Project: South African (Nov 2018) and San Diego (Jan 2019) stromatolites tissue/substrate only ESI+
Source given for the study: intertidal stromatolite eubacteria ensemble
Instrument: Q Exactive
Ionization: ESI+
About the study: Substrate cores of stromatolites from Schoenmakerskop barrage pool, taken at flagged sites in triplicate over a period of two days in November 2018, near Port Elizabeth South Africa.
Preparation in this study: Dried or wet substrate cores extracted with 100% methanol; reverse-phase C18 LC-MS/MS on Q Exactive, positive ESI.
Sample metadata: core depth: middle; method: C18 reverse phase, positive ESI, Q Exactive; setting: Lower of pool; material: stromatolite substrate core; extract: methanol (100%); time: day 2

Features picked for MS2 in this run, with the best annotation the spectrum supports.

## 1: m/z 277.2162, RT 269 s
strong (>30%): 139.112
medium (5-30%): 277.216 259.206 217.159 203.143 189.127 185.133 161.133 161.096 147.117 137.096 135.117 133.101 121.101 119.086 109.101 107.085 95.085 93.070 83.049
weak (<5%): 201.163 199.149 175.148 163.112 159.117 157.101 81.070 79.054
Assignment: Composition C18H29O2+; not identified further. Confidence 1.00.

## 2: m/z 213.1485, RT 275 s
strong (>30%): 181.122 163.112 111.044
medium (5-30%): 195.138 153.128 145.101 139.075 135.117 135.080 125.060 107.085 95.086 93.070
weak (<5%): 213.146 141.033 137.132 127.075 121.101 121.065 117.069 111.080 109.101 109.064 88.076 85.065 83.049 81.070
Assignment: Composition C12H21O3+; not identified further. Confidence 1.00.

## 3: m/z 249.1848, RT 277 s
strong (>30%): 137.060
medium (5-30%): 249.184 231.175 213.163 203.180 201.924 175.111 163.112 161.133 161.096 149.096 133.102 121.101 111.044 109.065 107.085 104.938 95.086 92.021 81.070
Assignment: Fragment formulas: 231.175 C16H23O+, 137.060 C8H9O2+, 111.044 C6H7O2+. Composition C16H25O2+; not identified further. Confidence 1.00.

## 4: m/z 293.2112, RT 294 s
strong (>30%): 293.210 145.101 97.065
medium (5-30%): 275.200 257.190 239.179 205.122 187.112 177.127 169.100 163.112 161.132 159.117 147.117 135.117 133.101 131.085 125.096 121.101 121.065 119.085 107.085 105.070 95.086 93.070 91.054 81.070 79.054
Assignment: Composition C18H29O3+; not identified further. Confidence 1.00.

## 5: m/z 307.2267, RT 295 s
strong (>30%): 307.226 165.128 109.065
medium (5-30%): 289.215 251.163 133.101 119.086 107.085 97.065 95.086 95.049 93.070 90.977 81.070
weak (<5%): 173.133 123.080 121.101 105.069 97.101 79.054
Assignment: Best ion formula, uncertain: C19H31O3+. Confidence 0.59.

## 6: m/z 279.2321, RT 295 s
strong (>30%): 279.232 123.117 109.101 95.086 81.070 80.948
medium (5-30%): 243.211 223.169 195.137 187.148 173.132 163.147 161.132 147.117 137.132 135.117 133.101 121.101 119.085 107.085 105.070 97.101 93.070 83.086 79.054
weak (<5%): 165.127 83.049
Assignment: Assigned ions: 137.132 C10H17+, 123.117 C9H15+, 109.101 C8H13+, 107.085 C8H11+, 95.086 C7H11+, 81.070 C6H9+. C18H30O2, [M+H]+: FA 18:3 or an isomer (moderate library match).

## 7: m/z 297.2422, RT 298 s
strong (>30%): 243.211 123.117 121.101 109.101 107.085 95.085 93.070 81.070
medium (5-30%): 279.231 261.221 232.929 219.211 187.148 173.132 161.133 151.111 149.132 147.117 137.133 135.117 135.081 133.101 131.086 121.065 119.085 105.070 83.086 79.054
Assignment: Composition C18H33O3+; not identified further. Confidence 1.00.

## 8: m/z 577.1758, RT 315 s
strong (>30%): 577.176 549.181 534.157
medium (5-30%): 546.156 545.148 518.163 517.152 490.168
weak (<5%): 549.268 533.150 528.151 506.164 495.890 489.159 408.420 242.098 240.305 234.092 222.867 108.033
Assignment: Unknown.
